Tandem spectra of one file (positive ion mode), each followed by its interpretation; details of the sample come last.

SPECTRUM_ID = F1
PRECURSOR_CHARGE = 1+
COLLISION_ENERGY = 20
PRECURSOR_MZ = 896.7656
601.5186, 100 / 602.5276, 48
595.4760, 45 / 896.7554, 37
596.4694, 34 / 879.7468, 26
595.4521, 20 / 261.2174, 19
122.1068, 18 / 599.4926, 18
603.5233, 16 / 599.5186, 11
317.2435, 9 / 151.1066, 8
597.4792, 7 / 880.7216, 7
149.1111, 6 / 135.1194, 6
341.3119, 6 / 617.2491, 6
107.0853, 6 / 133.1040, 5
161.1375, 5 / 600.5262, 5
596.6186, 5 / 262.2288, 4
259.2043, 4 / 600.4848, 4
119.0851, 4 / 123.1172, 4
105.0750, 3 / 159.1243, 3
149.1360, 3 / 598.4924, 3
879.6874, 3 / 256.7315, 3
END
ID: Ion formula C57H102NO6+; adduct and structure open. Retention 8.1 min.
Peak formulas, by exact mass: 879.7468: C57H99O6+ (loss of NH3) | 602.5276: C39H70O4+• | 601.5186: C39H69O4+ | 599.4926: C38H65NO4+• | 596.4694: C38H62NO4+ | 595.4760: C39H63O4+ | 107.0853: C8H11+

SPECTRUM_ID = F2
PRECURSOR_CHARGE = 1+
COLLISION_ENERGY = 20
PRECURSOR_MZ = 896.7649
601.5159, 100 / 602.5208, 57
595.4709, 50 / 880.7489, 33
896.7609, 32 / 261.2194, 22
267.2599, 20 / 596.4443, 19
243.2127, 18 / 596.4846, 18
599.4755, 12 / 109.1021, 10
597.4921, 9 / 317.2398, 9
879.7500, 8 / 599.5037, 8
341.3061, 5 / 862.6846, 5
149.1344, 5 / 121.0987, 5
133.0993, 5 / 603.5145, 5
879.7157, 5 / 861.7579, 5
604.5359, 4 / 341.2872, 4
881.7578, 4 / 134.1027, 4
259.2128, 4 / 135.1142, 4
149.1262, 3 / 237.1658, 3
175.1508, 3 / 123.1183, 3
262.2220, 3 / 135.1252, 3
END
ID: triacylglycerol; TG 54:6; C57H98O6; [M+NH4]+. Sum composition; the individual chains are not resolved. Retention 8.1 min.
Peak formulas, by exact mass: 880.7489: C57H100O6+• | 879.7500: C57H99O6+ (loss of NH3) | 599.5037: C39H67O4+ | 597.4921: C39H65O4+ | 596.4846: C39H64O4+• | 596.4443: C38H60O5+• | 595.4709: C39H63O4+ | 341.3061: C21H41O3+ | 243.2127: C18H27+ | 109.1021: C8H13+

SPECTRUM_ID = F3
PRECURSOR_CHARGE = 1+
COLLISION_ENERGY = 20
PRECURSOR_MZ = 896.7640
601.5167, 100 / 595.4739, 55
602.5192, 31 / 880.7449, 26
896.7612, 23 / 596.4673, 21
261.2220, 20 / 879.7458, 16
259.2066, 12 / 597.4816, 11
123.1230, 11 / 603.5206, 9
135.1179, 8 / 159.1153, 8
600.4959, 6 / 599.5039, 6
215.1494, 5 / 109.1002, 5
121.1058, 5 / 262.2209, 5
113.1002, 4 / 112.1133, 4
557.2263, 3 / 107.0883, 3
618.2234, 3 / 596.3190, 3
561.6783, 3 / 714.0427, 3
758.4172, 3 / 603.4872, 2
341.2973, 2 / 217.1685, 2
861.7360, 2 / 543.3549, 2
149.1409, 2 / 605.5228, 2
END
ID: Ion formula C57H102NO6+; adduct and structure open. Retention 8.1 min.
Peak formulas, by exact mass: 880.7449: C56H98NO6+ (loss of CH4) | 879.7458: C57H99O6+ (loss of NH3) | 601.5167: C39H69O4+ | 599.5039: C39H67O4+ | 596.4673: C38H62NO4+ | 595.4739: C39H63O4+ | 261.2220: C18H29O+ | 259.2066: C18H27O+ | 135.1179: C10H15+

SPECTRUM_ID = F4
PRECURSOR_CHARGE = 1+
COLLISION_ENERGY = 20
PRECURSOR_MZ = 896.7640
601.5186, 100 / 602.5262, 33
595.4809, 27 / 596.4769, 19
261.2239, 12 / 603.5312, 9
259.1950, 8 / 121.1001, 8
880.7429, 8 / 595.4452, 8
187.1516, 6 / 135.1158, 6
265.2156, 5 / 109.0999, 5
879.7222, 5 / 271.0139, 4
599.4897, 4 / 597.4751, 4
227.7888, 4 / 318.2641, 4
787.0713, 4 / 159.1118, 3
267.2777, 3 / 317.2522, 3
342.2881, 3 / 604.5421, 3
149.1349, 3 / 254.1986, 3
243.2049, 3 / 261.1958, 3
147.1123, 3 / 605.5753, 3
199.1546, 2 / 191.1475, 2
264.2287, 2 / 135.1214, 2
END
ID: Ion formula C57H102NO6+; adduct and structure open. Retention 8.1 min.
Peak formulas, by exact mass: 880.7429: C56H98NO6+ (loss of CH4) | 602.5262: C39H70O4+• | 601.5186: C39H69O4+ | 595.4809: C35H65NO6+• | 265.2156: C17H29O2+

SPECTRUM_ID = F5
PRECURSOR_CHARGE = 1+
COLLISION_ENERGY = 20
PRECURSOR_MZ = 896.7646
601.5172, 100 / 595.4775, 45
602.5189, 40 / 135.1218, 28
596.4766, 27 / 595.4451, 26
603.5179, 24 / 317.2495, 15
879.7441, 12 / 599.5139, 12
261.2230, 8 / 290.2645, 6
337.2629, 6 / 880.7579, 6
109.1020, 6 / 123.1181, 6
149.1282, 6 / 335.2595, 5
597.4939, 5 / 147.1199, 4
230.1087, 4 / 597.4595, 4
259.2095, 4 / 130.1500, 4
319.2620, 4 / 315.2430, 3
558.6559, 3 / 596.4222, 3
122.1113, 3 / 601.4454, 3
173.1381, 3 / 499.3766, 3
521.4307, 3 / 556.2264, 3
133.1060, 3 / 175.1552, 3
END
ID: Ion formula C57H102NO6+; adduct and structure open. Class: Glycerolipids. Retention 8.1 min.
Peak formulas, by exact mass: 879.7441: C57H99O6+ (loss of NH3) | 601.5172: C39H69O4+ | 335.2595: C21H35O3+ | 317.2495: C21H33O2+ | 261.2230: C18H29O+ | 123.1181: C9H15+ | 109.1020: C8H13+

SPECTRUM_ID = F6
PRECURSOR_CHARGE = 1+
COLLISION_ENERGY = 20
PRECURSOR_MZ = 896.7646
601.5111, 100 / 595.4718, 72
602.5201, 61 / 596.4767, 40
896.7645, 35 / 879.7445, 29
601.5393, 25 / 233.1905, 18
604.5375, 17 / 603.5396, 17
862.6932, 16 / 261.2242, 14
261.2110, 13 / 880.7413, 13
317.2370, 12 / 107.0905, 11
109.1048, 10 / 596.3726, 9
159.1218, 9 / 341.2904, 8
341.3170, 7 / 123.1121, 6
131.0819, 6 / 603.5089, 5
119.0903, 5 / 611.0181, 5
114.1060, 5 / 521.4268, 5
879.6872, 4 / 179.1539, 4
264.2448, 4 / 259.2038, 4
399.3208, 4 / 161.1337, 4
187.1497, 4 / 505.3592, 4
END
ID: Ion formula C57H102NO6+; adduct and structure open. Retention 8.1 min.
Peak formulas, by exact mass: 896.7645: precursor | 880.7413: C56H98NO6+ (loss of CH4) | 879.7445: C57H99O6+ (loss of NH3) | 601.5393: C36H73O6+ | 601.5111: C38H67NO4+• | 595.4718: C39H63O4+ | 317.2370: C20H31NO2+• | 261.2110: C17H27NO+• | 233.1905: C16H25O+

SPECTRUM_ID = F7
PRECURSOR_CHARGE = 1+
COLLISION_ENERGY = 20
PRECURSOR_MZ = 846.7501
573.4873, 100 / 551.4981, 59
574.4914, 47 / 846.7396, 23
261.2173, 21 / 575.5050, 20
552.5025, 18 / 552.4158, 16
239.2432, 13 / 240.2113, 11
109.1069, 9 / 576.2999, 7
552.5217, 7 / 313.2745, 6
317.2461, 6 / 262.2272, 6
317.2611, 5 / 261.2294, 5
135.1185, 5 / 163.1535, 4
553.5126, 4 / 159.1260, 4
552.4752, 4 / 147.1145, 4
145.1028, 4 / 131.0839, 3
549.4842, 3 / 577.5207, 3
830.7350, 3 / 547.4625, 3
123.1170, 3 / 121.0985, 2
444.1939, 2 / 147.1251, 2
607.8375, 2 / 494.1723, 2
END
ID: Level 3: TG 50:3 | C53H96O6 | [M+NH4]+. Retention 8.2 min.
Peak formulas, by exact mass: 575.5050: C37H67O4+ | 573.4873: C37H65O4+ | 313.2745: C19H37O3+

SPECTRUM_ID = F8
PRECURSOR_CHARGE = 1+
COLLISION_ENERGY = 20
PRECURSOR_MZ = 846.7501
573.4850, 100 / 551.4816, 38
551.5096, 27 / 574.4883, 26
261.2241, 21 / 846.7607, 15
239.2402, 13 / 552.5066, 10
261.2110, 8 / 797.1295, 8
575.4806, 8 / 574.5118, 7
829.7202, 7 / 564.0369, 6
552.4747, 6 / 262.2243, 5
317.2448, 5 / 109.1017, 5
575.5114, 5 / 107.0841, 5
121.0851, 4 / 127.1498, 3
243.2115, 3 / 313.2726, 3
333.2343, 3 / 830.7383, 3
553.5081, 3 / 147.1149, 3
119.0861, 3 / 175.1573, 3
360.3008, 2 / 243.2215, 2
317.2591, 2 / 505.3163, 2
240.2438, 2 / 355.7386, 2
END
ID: Lipid: TG 50:3 (C53H96O6, [M+NH4]+). Retention 8.2 min.
Peak formulas, by exact mass: 846.7607: precursor | 109.1017: C8H13+

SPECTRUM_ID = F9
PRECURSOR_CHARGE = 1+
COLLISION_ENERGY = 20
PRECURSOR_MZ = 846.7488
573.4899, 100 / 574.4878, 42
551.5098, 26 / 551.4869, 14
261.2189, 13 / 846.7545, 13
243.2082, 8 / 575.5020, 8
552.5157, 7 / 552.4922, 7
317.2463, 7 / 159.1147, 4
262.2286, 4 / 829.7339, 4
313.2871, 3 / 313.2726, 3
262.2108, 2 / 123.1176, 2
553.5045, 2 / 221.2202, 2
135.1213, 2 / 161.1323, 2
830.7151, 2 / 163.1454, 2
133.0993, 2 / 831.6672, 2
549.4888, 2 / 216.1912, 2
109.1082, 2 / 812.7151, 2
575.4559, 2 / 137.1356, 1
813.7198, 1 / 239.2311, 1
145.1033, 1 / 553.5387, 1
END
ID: Ion formula C53H100NO6+; adduct and structure open. Retention 8.2 min.
Peak formulas, by exact mass: 846.7545: precursor | 575.5020: C37H67O4+ | 574.4878: C36H64NO4+ | 573.4899: C37H65O4+ | 317.2463: C21H33O2+

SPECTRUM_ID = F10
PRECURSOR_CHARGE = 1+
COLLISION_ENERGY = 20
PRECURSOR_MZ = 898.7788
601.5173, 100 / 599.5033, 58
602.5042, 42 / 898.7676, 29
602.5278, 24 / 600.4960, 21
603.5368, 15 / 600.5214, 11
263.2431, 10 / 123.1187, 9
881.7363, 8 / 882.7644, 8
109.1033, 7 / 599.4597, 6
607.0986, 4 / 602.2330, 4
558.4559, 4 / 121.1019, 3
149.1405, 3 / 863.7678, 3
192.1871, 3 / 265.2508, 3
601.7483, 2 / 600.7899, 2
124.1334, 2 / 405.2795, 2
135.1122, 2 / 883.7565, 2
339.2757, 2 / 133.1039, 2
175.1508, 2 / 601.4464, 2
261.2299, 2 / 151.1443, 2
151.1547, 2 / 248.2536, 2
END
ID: Level 3: TG 54:5 | C57H100O6 | [M+NH4]+. Retention 8.3 min.
Peak formulas, by exact mass: 603.5368: C39H71O4+ | 602.5278: C39H70O4+• | 601.5173: C39H69O4+ | 600.5214: C35H70NO6+ | 599.5033: C39H67O4+

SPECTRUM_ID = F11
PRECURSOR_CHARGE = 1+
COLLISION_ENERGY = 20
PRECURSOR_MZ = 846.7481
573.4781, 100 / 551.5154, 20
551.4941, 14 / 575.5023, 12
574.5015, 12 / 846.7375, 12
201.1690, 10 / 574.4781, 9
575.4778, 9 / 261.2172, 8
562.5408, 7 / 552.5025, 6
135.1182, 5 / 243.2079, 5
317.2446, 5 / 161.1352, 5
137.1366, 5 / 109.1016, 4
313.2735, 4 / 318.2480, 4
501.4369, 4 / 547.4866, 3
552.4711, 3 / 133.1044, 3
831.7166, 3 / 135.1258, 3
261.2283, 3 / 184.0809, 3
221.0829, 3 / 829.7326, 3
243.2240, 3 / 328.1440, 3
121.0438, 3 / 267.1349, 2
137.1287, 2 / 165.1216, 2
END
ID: Ion formula C53H100NO6+; adduct and structure open. Retention 8.3 min.
Peak formulas, by exact mass: 575.5023: C37H67O4+ | 573.4781: C36H63NO4+• | 552.5025: C34H66NO4+ | 313.2735: C19H37O3+ | 109.1016: C8H13+

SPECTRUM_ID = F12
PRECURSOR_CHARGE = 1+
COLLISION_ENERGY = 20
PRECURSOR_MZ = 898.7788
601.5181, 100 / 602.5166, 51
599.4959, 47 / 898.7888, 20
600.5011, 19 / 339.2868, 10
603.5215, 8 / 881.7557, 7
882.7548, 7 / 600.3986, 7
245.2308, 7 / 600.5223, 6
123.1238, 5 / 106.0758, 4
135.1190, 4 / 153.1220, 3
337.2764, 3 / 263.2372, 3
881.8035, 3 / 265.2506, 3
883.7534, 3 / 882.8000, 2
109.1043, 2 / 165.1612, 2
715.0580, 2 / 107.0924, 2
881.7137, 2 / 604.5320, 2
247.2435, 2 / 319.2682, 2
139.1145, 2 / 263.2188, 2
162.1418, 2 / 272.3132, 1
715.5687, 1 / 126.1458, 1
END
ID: Ion formula C57H104NO6+; adduct and structure open. Retention 8.3 min.
Peak formulas, by exact mass: 898.7888: precursor | 882.7548: C56H100NO6+ (loss of CH4) | 602.5166: C38H68NO4+ | 601.5181: C39H69O4+ | 600.5223: C35H70NO6+ | 599.4959: C38H65NO4+•

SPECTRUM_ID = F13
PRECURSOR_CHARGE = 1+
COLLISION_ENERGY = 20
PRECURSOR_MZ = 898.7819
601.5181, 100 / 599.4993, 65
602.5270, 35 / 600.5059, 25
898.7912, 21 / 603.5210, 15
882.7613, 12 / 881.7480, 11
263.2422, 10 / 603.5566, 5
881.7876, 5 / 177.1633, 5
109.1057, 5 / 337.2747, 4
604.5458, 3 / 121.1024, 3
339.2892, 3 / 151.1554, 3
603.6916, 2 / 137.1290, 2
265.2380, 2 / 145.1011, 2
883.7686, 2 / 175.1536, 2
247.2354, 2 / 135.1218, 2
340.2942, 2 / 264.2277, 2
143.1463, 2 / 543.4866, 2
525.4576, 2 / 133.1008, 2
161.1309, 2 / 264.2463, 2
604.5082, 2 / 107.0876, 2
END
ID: [M+NH4]+ of TG 54:5, C57H100O6 (rule-based lipid annotation). Only the total of carbons and double bonds is known. Retention 8.3 min.
Peak formulas, by exact mass: 898.7912: precursor | 882.7613: C56H100NO6+ (loss of CH4) | 603.5566: C36H75O6+ | 602.5270: C39H70O4+• | 601.5181: C39H69O4+ | 337.2747: C21H37O3+ | 177.1633: C13H21+

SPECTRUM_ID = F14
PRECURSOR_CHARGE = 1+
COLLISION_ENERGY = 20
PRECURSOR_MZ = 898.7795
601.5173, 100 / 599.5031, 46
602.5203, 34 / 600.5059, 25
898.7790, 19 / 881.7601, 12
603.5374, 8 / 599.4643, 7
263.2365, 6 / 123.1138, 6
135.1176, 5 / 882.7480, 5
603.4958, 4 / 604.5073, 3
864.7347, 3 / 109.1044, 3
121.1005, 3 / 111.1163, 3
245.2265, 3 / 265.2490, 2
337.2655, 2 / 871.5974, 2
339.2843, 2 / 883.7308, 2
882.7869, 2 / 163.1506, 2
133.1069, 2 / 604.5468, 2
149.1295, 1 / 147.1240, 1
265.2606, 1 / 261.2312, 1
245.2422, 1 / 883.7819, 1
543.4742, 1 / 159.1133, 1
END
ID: Lipid: TG 54:5 (C57H100O6, [M+NH4]+). Sum composition; the individual chains are not resolved. Retention 8.3 min.
Peak formulas, by exact mass: 898.7790: precursor | 881.7601: C57H101O6+ (loss of NH3) | 603.5374: C39H71O4+ | 601.5173: C39H69O4+ | 599.5031: C39H67O4+ | 263.2365: C18H31O+ | 135.1176: C10H15+

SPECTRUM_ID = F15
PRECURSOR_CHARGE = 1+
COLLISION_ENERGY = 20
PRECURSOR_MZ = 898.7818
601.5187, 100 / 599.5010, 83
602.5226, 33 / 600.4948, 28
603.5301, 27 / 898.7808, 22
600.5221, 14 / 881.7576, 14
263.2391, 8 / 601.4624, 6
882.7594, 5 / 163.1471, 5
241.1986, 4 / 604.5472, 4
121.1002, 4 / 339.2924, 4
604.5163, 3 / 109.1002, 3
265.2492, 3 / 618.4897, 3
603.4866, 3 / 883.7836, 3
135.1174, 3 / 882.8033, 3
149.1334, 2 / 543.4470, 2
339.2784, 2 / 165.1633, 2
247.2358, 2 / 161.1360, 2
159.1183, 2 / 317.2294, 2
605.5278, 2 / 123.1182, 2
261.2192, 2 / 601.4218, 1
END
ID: Level 3: TG 54:5 | C57H100O6 | [M+NH4]+. Retention 8.3 min.
Peak formulas, by exact mass: 898.7808: precursor | 881.7576: C57H101O6+ (loss of NH3) | 601.5187: C39H69O4+ | 600.5221: C35H70NO6+ | 263.2391: C18H31O+

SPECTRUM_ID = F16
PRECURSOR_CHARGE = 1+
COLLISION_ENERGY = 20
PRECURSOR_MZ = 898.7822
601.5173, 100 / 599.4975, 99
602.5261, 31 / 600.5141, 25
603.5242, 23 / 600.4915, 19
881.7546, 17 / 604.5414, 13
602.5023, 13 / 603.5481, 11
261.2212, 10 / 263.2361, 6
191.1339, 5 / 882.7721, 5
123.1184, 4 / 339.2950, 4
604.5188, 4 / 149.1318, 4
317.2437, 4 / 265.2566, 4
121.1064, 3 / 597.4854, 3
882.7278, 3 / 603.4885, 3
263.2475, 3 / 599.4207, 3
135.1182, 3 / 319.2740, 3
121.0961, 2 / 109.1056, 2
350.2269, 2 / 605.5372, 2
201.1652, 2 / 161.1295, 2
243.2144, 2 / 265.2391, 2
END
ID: Ion formula C57H104NO6+; adduct and structure open. Retention 8.3 min.
Peak formulas, by exact mass: 604.5414: C39H72O4+• | 603.5242: C38H69NO4+• | 602.5261: C39H70O4+• | 601.5173: C39H69O4+ | 600.5141: C39H68O4+• | 263.2361: C18H31O+ | 261.2212: C18H29O+

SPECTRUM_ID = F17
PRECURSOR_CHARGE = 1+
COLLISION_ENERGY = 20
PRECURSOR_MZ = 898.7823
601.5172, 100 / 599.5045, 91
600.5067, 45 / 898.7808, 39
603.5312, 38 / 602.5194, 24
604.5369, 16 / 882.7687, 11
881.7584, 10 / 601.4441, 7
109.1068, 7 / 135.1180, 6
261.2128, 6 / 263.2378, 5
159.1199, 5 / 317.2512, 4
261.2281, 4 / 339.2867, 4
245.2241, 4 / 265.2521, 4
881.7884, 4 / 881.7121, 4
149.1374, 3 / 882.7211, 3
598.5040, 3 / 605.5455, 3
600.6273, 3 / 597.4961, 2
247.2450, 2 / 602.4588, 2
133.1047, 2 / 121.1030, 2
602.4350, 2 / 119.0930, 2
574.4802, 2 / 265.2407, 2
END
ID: Ion formula C57H104NO6+; adduct and structure open. Class: Glycerolipids. Retention 8.3 min.
Peak formulas, by exact mass: 898.7808: precursor | 882.7687: C57H102O6+• | 881.7584: C57H101O6+ (loss of NH3) | 601.5172: C39H69O4+ | 601.4441: C37H61O6+ | 599.5045: C39H67O4+ | 263.2378: C18H31O+ | 135.1180: C10H15+

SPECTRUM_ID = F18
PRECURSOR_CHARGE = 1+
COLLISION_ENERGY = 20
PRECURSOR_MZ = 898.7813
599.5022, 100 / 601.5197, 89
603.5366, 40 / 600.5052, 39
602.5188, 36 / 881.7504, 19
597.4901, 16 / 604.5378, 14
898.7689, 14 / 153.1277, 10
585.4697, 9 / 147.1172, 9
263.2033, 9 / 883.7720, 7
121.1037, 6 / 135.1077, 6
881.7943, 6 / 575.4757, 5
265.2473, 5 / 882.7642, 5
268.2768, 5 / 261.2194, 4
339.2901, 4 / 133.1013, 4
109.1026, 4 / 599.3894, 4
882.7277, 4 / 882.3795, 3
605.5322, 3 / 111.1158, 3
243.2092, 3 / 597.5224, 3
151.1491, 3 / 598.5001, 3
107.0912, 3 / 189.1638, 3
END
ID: Ion formula C57H104NO6+; adduct and structure open. Retention 8.4 min.
Peak formulas, by exact mass: 603.5366: C39H71O4+ | 602.5188: C38H68NO4+ | 601.5197: C39H69O4+ | 599.5022: C39H67O4+ | 597.4901: C39H65O4+ | 339.2901: C21H39O3+ | 153.1277: C10H17O+ | 147.1172: C11H15+

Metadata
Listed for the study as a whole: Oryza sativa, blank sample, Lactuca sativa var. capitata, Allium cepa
Acquired on: Waters Xevo G2 Q-Tof
Sample: tissue: leaf, stem; organism: Lagenaria siceraria; growth med: soil (promix and vermiculite)
Data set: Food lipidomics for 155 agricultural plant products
